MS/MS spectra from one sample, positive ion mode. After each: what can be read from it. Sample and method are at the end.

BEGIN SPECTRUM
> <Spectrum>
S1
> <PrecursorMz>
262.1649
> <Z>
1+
81.070; 4 C6H9+ (loss of C6H15NO5)
121.101; 21 C9H13+ (loss of C3H11NO5)
135.117; 7 C10H15+ (loss of C2H9NO5)
139.112; 11 C9H15O+ (loss of C3H9NO4)
145.101; 5 C11H13+ (loss of CH11NO5)
163.112; 17 C11H15O+ (loss of CH9NO4)
181.122; 7 C11H17O2+ (loss of CH7NO3)
185.117; 5 C10H17O3+ (loss of C2H7NO2)
209.117; 5 C12H17O3+ (loss of 2 H2O + NH3)
227.128; 24 C12H19O4+ (loss of H2O + NH3)
245.138; 100 C12H21O5+ (loss of NH3)
246.142; 15
END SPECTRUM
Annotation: Ion formula C12H24NO5+; adduct and structure open. Confidence 1.00. RT 3.1 min.

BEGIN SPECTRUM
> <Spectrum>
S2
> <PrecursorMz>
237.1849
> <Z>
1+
67.055; 8 C5H7+ (loss of C10H18O2)
69.070; 11 C5H9+ (loss of C10H16O2)
81.070; 33 C6H9+ (loss of C9H16O2)
95.086; 100 C7H11+ (loss of C8H14O2)
96.089; 9
97.101; 14 C7H13+ (loss of C8H12O2)
107.086; 11 C8H11+ (loss of C7H14O2)
109.101; 49 C8H13+ (loss of C7H12O2)
121.101; 32 C9H13+ (loss of C6H12O2)
123.117; 19 C9H15+ (loss of C6H10O2)
137.133; 12 C10H17+ (loss of C5H8O2)
139.112; 10 C9H15O+ (loss of C6H10O)
177.164; 13 C13H21+ (loss of C2H4O2)
237.185; 39 C15H25O2+ precursor
END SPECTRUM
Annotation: Ion formula C15H25O2+; adduct and structure open. Confidence 1.00. RT 3.1 min.

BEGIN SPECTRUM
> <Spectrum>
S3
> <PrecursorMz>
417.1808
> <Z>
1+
86.096; 8 C5H12N+
99.044; 11 C5H7O2+
107.049; 100 C7H7O+
108.053; 7
130.065; 47 C9H8N+
163.075; 19 C10H11O2+
188.071; 84 C11H10NO2+
189.074; 9
234.092; 9 C16H12NO+ (loss of C9H13NO3)
294.112; 84 C18H16NO3+ (loss of C7H9NO)
294.136; 38 C18H18N2O2+•
295.116; 14
311.139; 14 C18H19N2O3+ (loss of C7H6O)
400.155; 15 C25H22NO4+ (loss of NH3)
END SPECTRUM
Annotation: C25H25N2O4+; most likely C25H24N2O4 as [M+H]+. No structure assigned. Confidence 0.76. RT 3.2 min.

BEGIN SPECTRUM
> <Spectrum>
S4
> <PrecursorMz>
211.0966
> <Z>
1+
105.034; 57 C7H5O+ (loss of C4H10O3)
106.037; 5
149.060; 100 C9H9O2+ (loss of C2H6O2)
150.063; 11
END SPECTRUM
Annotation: C11H15O4+; most likely C11H14O4 as [M+H]+. No structure assigned. Likely class: Benzene and substituted derivatives. Confidence 1.00. RT 3.2 min.
Candidates for C11H14O4 [M+H]+, with the chance of each: 2-(2-Hydroxyethoxy)ethyl benzoate, O=C(OCCOCCO)c1ccccc1 (54%); not listed (46%)

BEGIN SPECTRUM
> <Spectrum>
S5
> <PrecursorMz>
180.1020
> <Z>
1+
93.070; 3 C7H9+ (loss of C3H5NO2)
99.044; 24 C5H7O2+ (loss of C5H7N)
111.968; 10
117.070; 4 C9H9+ (loss of CH5NO2)
120.081; 9 C8H10N+ (loss of C2H4O2)
123.081; 7 C8H11O+ (loss of C2H3NO)
134.097; 86 C9H12N+ (loss of CH2O2)
135.100; 10
147.068; 4
162.091; 67 C10H12NO+ (loss of H2O)
163.095; 8
180.102; 100 C10H14NO2+ precursor
END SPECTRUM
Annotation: Ion formula C10H14NO2+; adduct and structure open. Confidence 1.00. RT 3.3 min.

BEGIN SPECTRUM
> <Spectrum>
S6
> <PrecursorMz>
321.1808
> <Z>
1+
55.055; 9 C4H7+
83.086; 16 C6H11+
108.081; 56 C7H10N+
126.091; 45 C7H12NO+ (loss of C10H13NO3)
136.076; 15 C8H10NO+ (loss of C9H15NO3)
150.091; 73 C9H12NO+ (loss of C8H13NO3)
151.095; 8
168.102; 100 C9H14NO2+ (loss of C8H11NO2)
169.105; 10
178.086; 55 C10H12NO2+ (loss of C7H13NO2)
196.097; 21 C10H14NO3+ (loss of C7H11NO)
275.175; 34 C16H23N2O2+ (loss of CH2O2)
303.170; 26 C17H23N2O3+ (loss of H2O)
321.183; 8 C17H25N2O4+ precursor
END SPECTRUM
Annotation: C17H25N2O4+; most likely C17H24N2O4 as [M+H]+. No structure assigned. Confidence 0.92. RT 3.3 min.

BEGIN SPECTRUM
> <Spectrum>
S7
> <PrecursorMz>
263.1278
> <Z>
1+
149.060; 4 C9H9O2+ (loss of C6H10O2)
161.060; 13 C10H9O2+ (loss of C5H10O2)
191.071; 6 C11H11O3+ (loss of C4H8O)
203.107; 100 C13H15O2+ (loss of C2H4O2)
204.110; 16
245.117; 5 C15H17O3+ (loss of H2O)
263.127; 5 C15H19O4+ precursor
END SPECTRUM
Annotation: Ion formula C15H19O4+; adduct and structure open. Confidence 1.00. RT 3.3 min.

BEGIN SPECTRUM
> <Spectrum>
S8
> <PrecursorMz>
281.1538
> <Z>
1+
99.044; 12 C5H7O2+ (loss of C14H14)
107.049; 100 C7H7O+ (loss of C12H14O)
121.065; 10 C8H9O+ (loss of C11H12O)
133.065; 65 C9H9O+ (loss of C10H12O)
147.081; 41 C10H11O+ (loss of C9H10O)
161.096; 19 C11H13O+ (loss of C8H8O)
187.112; 34 C13H15O+ (loss of C6H6O)
191.071; 15
203.107; 50 C13H15O2+ (loss of C6H6)
247.133; 11
263.127; 16
264.160; 10
265.144; 11
281.154; 10 C19H21O2+ precursor
END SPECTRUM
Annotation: Ion formula C19H21O2+; adduct and structure open. Confidence 0.98. RT 3.4 min.

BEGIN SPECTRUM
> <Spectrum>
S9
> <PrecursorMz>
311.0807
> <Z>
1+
68.050; 3 C4H6N+
92.049; 20 C6H6N+
108.044; 42 C6H6NO+
154.061; 4 C6H8N3O2+ (loss of C6H7NO2S)
155.069; 6
156.011; 67 C6H6NO2S+ (loss of C6H9N3O2)
156.077; 83 C6H10N3O2+ (loss of C6H5NO2S)
157.015; 5
157.080; 6
173.058; 3
218.023; 11 C6H8N3O4S+ (loss of C6H7N)
230.080; 3
245.103; 18 C12H13N4O2+ (loss of H2O2S)
311.081; 100 C12H15N4O4S+ precursor
END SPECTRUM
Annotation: Putatively Sulfadimethoxine (C12H14N4O4S, [M+H]+): COc1cc(NS(=O)(=O)c2ccc(N)cc2)nc(OC)n1 Could also be Sulfadoxine (COc1ncnc(NS(=O)(=O)c2ccc(N)cc2)c1OC). RT 3.4 min.

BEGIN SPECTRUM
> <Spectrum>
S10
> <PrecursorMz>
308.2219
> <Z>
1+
95.085; 1 C7H11+
99.044; 2 C5H7O2+
101.060; 3 C5H9O2+
109.065; 1 C7H9O+ (loss of C11H21NO2)
262.217; 1 C17H28NO+ (loss of CH2O2)
290.211; 31 C18H28NO2+ (loss of H2O)
291.214; 8
308.222; 100 C18H30NO3+ precursor
END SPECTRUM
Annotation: Ion formula C18H30NO3+; adduct and structure open. Confidence 1.00. RT 3.5 min.

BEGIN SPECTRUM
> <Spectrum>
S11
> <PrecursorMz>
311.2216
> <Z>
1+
71.049; 43 C4H7O+
105.070; 57 C8H9+
107.086; 100 C8H11+
109.101; 42 C8H13+
123.081; 62 C8H11O+ (loss of C10H20O3)
125.096; 53 C8H13O+ (loss of C10H18O3)
127.112; 63 C8H15O+ (loss of C10H16O3)
155.107; 53 C9H15O2+ (loss of C9H16O2)
156.011; 39
156.077; 57
175.148; 62 C13H19+ (loss of C5H12O4)
193.159; 92 C13H21O+ (loss of C5H10O3)
211.169; 78 C13H23O2+ (loss of C5H8O2)
275.200; 38 C18H27O2+ (loss of 2 H2O)
END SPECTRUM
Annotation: Ion formula C18H31O4+; adduct and structure open. Confidence 1.00. RT 3.5 min.

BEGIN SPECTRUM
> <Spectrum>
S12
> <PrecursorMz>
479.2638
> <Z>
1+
71.049; 33 C4H7O+
99.044; 100 C5H7O2+
107.049; 22 C7H7O+
147.117; 15 C11H15+
159.117; 14 C12H15+
187.148; 17 C14H19+
189.128; 16 C13H17O+
205.122; 18 C13H17O2+
229.159; 20 C16H21O+
247.169; 88 C16H23O2+
248.173; 15
283.169; 18 C19H23O2+ (loss of C7H16O6)
407.222; 31 C26H31O4+ (loss of H8O4)
425.232; 33 C26H33O5+ (loss of 3 H2O)
END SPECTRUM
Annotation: Ion formula C26H39O8+; adduct and structure open. Confidence 0.99. RT 3.5 min.

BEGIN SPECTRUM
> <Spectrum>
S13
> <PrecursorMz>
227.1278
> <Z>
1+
79.054; 11 C6H7+ (loss of C6H12O4)
81.070; 15 C6H9+ (loss of C6H10O4)
93.070; 20 C7H9+ (loss of C5H10O4)
95.085; 30 C7H11+ (loss of C5H8O4)
107.086; 24 C8H11+ (loss of C4H8O4)
119.086; 12 C9H11+ (loss of C3H8O4)
121.101; 16 C9H13+ (loss of C3H6O4)
135.117; 66 C10H15+ (loss of C2H4O4)
145.101; 36 C11H13+ (loss of CH6O4)
163.112; 97 C11H15O+ (loss of CH2O2 + H2O)
164.115; 14
181.122; 18 C11H17O2+ (loss of CH2O2)
209.117; 10 C12H17O3+ (loss of H2O)
227.128; 100 C12H19O4+ precursor
END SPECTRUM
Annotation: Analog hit: Dodecanedioic acid | O=C(O)CCCCCCCCCCC(=O)O | [M+H]+ | delta -4.0313 | -H4. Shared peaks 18, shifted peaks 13. Formula C12H18O4, [M+H]+. The formula is firmer than the structure. RT 3.5 min.

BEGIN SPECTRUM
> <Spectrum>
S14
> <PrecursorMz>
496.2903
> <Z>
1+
71.049; 27 C4H7O+
99.044; 100 C5H7O2+
187.148; 14 C14H19+
205.122; 22 C13H17O2+
229.159; 23 C16H21O+
247.169; 91 C16H23O2+
248.173; 17
407.221; 38 C26H31O4+ (loss of H11NO4)
425.232; 43 C26H33O5+ (loss of H9NO3)
426.235; 16
461.253; 43 C26H37O7+ (loss of H2O + NH3)
462.256; 15
479.264; 56 C26H39O8+ (loss of NH3)
480.267; 18
END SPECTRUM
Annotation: C26H42NO8+; most likely C26H38O8 as [M+NH4]+. No structure assigned. Confidence 0.98. RT 3.5 min.

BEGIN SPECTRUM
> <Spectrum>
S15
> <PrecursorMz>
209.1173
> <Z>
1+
79.054; 12 C6H7+ (loss of C6H10O3)
81.070; 16 C6H9+ (loss of C6H8O3)
93.070; 27 C7H9+ (loss of C5H8O3)
95.085; 27 C7H11+ (loss of C5H6O3)
99.044; 8 C5H7O2+ (loss of C7H10O)
105.034; 56 C7H5O+ (loss of C5H12O2)
107.086; 23 C8H11+ (loss of C4H6O3)
119.086; 10 C9H11+ (loss of C3H6O3)
121.101; 10 C9H13+ (loss of C3H4O3)
133.101; 9 C10H13+ (loss of C2H4O3)
135.117; 34 C10H15+ (loss of C2H2O3)
145.101; 21 C11H13+ (loss of CH2O2 + H2O)
149.060; 100 C9H9O2+ (loss of C3H8O)
163.112; 27 C11H15O+ (loss of CH2O2)
END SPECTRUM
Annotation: Ion formula C12H17O3+; adduct and structure open. Confidence 1.00. RT 3.6 min.

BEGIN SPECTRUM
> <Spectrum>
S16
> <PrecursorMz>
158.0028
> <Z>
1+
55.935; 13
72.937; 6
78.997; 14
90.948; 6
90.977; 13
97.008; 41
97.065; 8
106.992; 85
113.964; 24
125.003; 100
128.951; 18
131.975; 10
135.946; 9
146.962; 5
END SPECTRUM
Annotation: Unassigned. RT 3.6 min.

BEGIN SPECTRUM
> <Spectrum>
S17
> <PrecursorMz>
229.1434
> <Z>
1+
81.070; 24 C6H9+ (loss of C6H12O4)
105.070; 15 C8H9+ (loss of C4H12O4)
119.086; 21 C9H11+ (loss of C3H10O4)
121.101; 23 C9H13+ (loss of C3H8O4)
123.117; 19 C9H15+ (loss of C3H6O4)
137.096; 12
147.117; 100 C11H15+ (loss of CH6O4)
157.101; 13 C12H13+ (loss of H8O4)
165.127; 38 C11H17O+ (loss of CH2O2 + H2O)
175.112; 18 C12H15O+ (loss of 3 H2O)
177.128; 17
195.138; 39
211.133; 13
229.143; 89 C12H21O4+ precursor
END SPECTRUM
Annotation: Tentative: FA 12:2;O2 (C12H20O4, [M+H]+). Only the carbons, unsaturation and extra oxygens of the chain are known. RT 3.6 min.

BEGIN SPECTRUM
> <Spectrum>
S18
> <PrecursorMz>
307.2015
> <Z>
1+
83.086; 4 C6H11+
122.096; 36 C8H12N+ (loss of C9H15NO3)
126.091; 8 C7H12NO+ (loss of C10H15NO2)
164.107; 11 C10H14NO+ (loss of C7H13NO2)
182.118; 100 C10H16NO2+ (loss of C7H11NO)
183.121; 12
247.180; 18 C15H23N2O+ (loss of C2H4O2)
307.201; 9 C17H27N2O3+ precursor
END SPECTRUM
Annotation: Best ion formula, uncertain: C17H27N2O3+. Confidence 0.51. RT 3.6 min.

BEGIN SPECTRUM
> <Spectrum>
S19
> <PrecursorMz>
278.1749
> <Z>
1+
69.070; 5 C5H9+
86.096; 100 C5H12N+ (loss of C11H12O3)
87.100; 4
101.060; 4 C5H9O2+ (loss of C11H15NO)
112.076; 9 C6H10NO+ (loss of C10H14O2)
149.023; 6 C8H5O3+ (loss of C8H19N)
149.060; 8 C9H9O2+ (loss of C7H15NO)
157.050; 13
158.053; 6
168.139; 7 C10H18NO+ (loss of C6H6O2)
278.175; 48 C16H24NO3+ precursor
END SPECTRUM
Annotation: Ion formula C16H24NO3+; adduct and structure open. Likely class: Piperidines. Confidence 1.00. RT 3.7 min.

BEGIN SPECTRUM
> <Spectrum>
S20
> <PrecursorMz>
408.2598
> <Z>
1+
55.055; 41 C4H7+
83.086; 80 C6H11+
97.101; 47 C7H13+
107.086; 32 C8H11+
111.081; 38 C7H11O+
125.096; 79 C8H13O+
189.112; 35 C9H17O4+
203.128; 36 C10H19O4+
217.144; 37 C11H21O4+ (loss of C8H17NO4)
227.128; 29
231.122; 31 C11H19O5+ (loss of C8H19NO3)
245.138; 88 C12H21O5+ (loss of C7H17NO3)
373.222; 100 C19H33O7+ (loss of H2O + NH3)
374.226; 33
END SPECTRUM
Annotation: C19H38NO8+; most likely C19H34O8 as [M+NH4]+. No structure assigned. Confidence 0.99. RT 3.7 min.

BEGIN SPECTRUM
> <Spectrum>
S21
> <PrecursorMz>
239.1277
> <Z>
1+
105.034; 100 C7H5O+ (loss of C6H14O3)
106.037; 8
163.075; 87 C10H11O2+ (loss of C3H8O2)
164.079; 11
END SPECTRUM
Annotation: C13H19O4+; most likely C13H18O4 as [M+H]+. No structure assigned. Confidence 0.99. RT 3.7 min.
Candidates for C13H18O4 [M+H]+, with the chance of each: 1-(2-hydroxypropoxy)propan-2-yl benzoate, CC(O)COCC(C)OC(=O)c1ccccc1 (30%); 3-(3-hydroxypropoxy)propyl benzoate, O=C(OCCCOCCCO)c1ccccc1 (12%); 2-(2-hydroxypropoxy)propyl benzoate, CC(O)COC(C)COC(=O)c1ccccc1 (6%); 1-(1-hydroxypropan-2-yloxy)propan-2-yl benzoate, CC(CO)OCC(C)OC(=O)c1ccccc1 (6%); 2-(1-hydroxypropan-2-yloxy)propyl benzoate, CC(CO)OC(C)COC(=O)c1ccccc1 (3%); not listed (43%)

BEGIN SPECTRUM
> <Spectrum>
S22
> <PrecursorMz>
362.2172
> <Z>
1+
81.070; 10 C6H9+
85.028; 12 C4H5O2+
90.977; 31
95.086; 12 C7H11+
97.065; 12 C6H9O+
111.080; 35 C7H11O+
121.101; 10 C9H13+
123.080; 9 C8H11O+
125.096; 11 C8H13O+
139.076; 21 C8H11O2+
157.086; 100 C8H13O3+
158.964; 15
293.211; 11
327.180; 9 C17H27O6+ (loss of H2O + NH3)
END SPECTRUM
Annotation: C17H32NO7+; most likely C17H28O7 as [M+NH4]+. No structure assigned. Confidence 0.93. RT 3.7 min.
Candidates for C17H28O7 [M+NH4]+, with the chance of each: Monic acid A, CC(=CC(=O)O)CC1OCC(CC2OC2C(C)C(C)O)C(O)C1O (28%); not listed (72%)

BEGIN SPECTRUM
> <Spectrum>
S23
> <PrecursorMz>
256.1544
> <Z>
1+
89.060; 7 C4H9O2+ (loss of C9H13NO2)
91.889; 6
95.086; 6 C7H11+ (loss of C6H11NO4)
97.065; 4 C6H9O+ (loss of C7H13NO3)
105.034; 38 C7H5O+ (loss of C6H17NO3)
106.037; 4
111.080; 5 C7H11O+ (loss of C6H11NO3)
121.101; 5 C9H13+ (loss of C4H9NO4)
123.081; 5 C8H11O+ (loss of C5H11NO3)
137.096; 5 C9H13O+ (loss of C4H9NO3)
163.075; 100 C10H11O2+ (loss of C3H11NO2)
164.079; 10
167.086; 22 C13H11+ (loss of H11NO4)
168.089; 5
END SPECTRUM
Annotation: C13H22NO4+; most likely C13H18O4 as [M+NH4]+. No structure assigned. Confidence 0.95. RT 3.8 min.

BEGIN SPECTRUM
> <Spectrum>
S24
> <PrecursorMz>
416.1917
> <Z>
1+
89.060; 18 C4H9O2+
99.044; 17 C5H7O2+
105.034; 10 C7H5O+
149.060; 100 C9H9O2+
150.063; 10
189.076; 5 C8H13O5+
193.086; 8 C11H13O3+
233.102; 5 C10H17O6+ (loss of C9H13NO3)
END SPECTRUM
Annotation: C19H30NO9+; most likely C19H26O9 as [M+NH4]+. No structure assigned. Confidence 0.96. RT 3.8 min.
Candidates for C19H26O9 [M+NH4]+, with the chance of each: O=C(CCC(=O)OCCOCCOC(=O)c1ccccc1)OCCOCCO (in silico) (21%); not listed (79%)

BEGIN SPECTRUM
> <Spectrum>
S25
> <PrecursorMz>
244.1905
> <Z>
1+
81.070; 8 C6H9+ (loss of C7H17NO3)
83.086; 7 C6H11+ (loss of C7H15NO3)
95.085; 6 C7H11+ (loss of C6H15NO3)
97.101; 5 C7H13+ (loss of C6H13NO3)
107.086; 6 C8H11+ (loss of C5H15NO3)
121.101; 6 C9H13+ (loss of C4H13NO3)
163.148; 12 C12H19+ (loss of CH7NO3)
180.175; 24 C12H22N+ (loss of CH2O2 + H2O)
181.159; 5 C12H21O+ (loss of CH5NO2)
198.186; 5 C12H24NO+ (loss of CH2O2)
208.170; 12 C13H22NO+ (loss of 2 H2O)
226.180; 100 C13H24NO2+ (loss of H2O)
227.183; 16
END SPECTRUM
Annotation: C13H26NO3+; most likely C13H25NO3 as [M+H]+. No structure assigned. Confidence 0.98. RT 3.8 min.
Candidates for C13H25NO3 [M+H]+, with the chance of each: 13-amino-13-oxotridecanoic acid, NC(=O)CCCCCCCCCCCC(=O)O (in silico) (21%); not listed (79%)

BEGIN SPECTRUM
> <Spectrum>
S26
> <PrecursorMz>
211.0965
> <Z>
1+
85.065; 5 C5H9O+ (loss of C6H6O3)
99.044; 7 C5H7O2+ (loss of C6H8O2)
105.034; 54 C7H5O+ (loss of C4H10O3)
106.037; 5
107.086; 5 C8H11+ (loss of C3H4O4)
147.117; 6
149.060; 100 C9H9O2+ (loss of C2H6O2)
150.063; 12
END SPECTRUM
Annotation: C11H15O4+; most likely C11H14O4 as [M+H]+. No structure assigned. Likely class: Benzene and substituted derivatives. Confidence 0.95. RT 3.8 min.
Candidates for C11H14O4 [M+H]+, with the chance of each: 2-(2-Hydroxyethoxy)ethyl benzoate, O=C(OCCOCCO)c1ccccc1 (52%); not listed (48%)

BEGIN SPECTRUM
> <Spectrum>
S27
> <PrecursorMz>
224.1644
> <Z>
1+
71.049; 9 C4H7O+ (loss of C9H15NO)
85.065; 5 C5H9O+ (loss of C8H13NO)
97.101; 14 C7H13+ (loss of C6H9NO2)
107.086; 25 C8H11+ (loss of C5H11NO2)
108.081; 5 C7H10N+ (loss of C6H12O2)
125.096; 50 C8H13O+ (loss of C5H9NO)
126.100; 5
134.097; 100 C9H12N+ (loss of C4H10O2)
135.100; 11
143.107; 86 C8H15O2+ (loss of C5H7N)
144.110; 8
146.097; 10 C10H12N+ (loss of C3H10O2)
188.144; 16 C13H18N+ (loss of 2 H2O)
206.154; 27 C13H20NO+ (loss of H2O)
END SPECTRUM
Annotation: Ion formula C13H22NO2+; adduct and structure open. Confidence 1.00. RT 3.8 min.

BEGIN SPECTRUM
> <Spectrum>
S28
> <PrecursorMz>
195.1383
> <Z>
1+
67.055; 65 C5H7+ (loss of C7H12O2)
79.054; 27 C6H7+ (loss of C6H12O2)
81.070; 100 C6H9+ (loss of C6H10O2)
89.060; 27
91.054; 30 C7H7+ (loss of C5H12O2)
93.070; 57 C7H9+ (loss of C5H10O2)
95.086; 35 C7H11+ (loss of C5H8O2)
107.086; 43 C8H11+ (loss of C4H8O2)
133.101; 38 C10H13+ (loss of C2H6O2)
135.117; 33 C10H15+ (loss of C2H4O2)
149.132; 30 C11H17+ (loss of CH2O2)
149.962; 21
159.117; 25 C12H15+ (loss of 2 H2O)
195.138; 38 C12H19O2+ precursor
END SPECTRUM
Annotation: Ion formula C12H19O2+; adduct and structure open. Confidence 1.00. RT 3.9 min.

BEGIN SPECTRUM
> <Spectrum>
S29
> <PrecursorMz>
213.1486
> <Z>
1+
67.055; 57 C5H7+ (loss of C7H14O3)
69.070; 22 C5H9+ (loss of C7H12O3)
79.054; 26 C6H7+ (loss of C6H14O3)
81.070; 100 C6H9+ (loss of C6H12O3)
83.086; 37 C6H11+ (loss of C6H10O3)
88.076; 24
93.070; 60 C7H9+ (loss of C5H12O3)
95.086; 62 C7H11+ (loss of C5H10O3)
97.065; 22 C6H9O+ (loss of C6H12O2)
107.086; 33 C8H11+ (loss of C4H10O3)
133.101; 27 C10H13+ (loss of C2H8O3)
135.117; 24 C10H15+ (loss of C2H6O3)
149.132; 48 C11H17+ (loss of CH2O2 + H2O)
195.138; 20 C12H19O2+ (loss of H2O)
END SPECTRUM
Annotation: Ion formula C12H21O3+; adduct and structure open. Confidence 1.00. RT 3.9 min.

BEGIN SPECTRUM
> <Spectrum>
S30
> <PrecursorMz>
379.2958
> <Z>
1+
72.081; 41 C4H10N+
81.070; 15 C6H9+
95.086; 13 C7H11+
99.044; 11 C5H7O2+
109.101; 10 C8H13+
123.042; 16
147.081; 9 C10H11O+
245.191; 12 C17H25O+ (loss of C5H14N2O2)
261.110; 14
273.185; 10
344.258; 35 C22H34NO2+ (loss of H2O + NH3)
361.285; 100 C22H37N2O2+ (loss of H2O)
362.287; 23
379.296; 34 C22H39N2O3+ precursor
END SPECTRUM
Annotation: C22H39N2O3+; most likely C22H38N2O3 as [M+H]+. No structure assigned. Confidence 0.85. RT 3.9 min.

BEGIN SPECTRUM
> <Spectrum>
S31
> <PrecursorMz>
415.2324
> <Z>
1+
55.055; 26 C4H7+
83.086; 29 C6H11+
93.070; 12 C7H9+
97.101; 98 C7H13+
99.044; 13 C5H7O2+
107.086; 29 C8H11+
125.096; 100 C8H13O+
133.101; 10 C10H13+
153.091; 14 C9H13O2+
171.102; 15 C9H15O3+
189.112; 50 C9H17O4+
227.128; 54 C12H19O4+ (loss of C9H16O4)
230.121; 14
415.232; 18 C21H35O8+ precursor
END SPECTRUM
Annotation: Ion formula C21H35O8+; adduct and structure open. Confidence 0.94. RT 4.0 min.

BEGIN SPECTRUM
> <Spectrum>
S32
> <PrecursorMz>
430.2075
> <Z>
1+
89.060; 34 C4H9O2+
90.977; 8
105.034; 9 C7H5O+
113.060; 5 C6H9O2+
115.039; 17 C5H7O3+
149.060; 100 C9H9O2+
150.063; 9
158.964; 6
175.112; 5 C12H15O+
193.087; 15 C11H13O3+
203.092; 9 C9H15O5+
226.951; 7
235.133; 14 C14H19O3+ (loss of C6H13NO6)
247.118; 6 C11H19O6+ (loss of C9H13NO3)
END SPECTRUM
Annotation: C20H32NO9+; most likely C20H28O9 as [M+NH4]+. No structure assigned. Likely class: Benzene and substituted derivatives. Confidence 0.97. RT 4.0 min.
Candidates for C20H28O9 [M+NH4]+, with the chance of each: O=C(CCCC(=O)OCCOCCOC(=O)c1ccccc1)OCCOCCO (in silico) (12%); not listed (88%)

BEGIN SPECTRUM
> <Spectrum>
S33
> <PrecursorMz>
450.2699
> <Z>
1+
83.086; 6 C6H11+
97.101; 25 C7H13+
107.086; 9 C8H11+
125.096; 44 C8H13O+
153.091; 5 C9H13O2+
171.102; 24 C9H15O3+
189.112; 51 C9H17O4+
227.128; 81 C12H19O4+
228.131; 10
245.138; 100 C12H21O5+
246.142; 14
397.222; 8 C21H33O7+ (loss of 2 H2O + NH3)
415.232; 21 C21H35O8+ (loss of H2O + NH3)
416.236; 5
END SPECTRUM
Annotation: Best ion formula, uncertain: C21H40NO9+. RT 4.0 min.

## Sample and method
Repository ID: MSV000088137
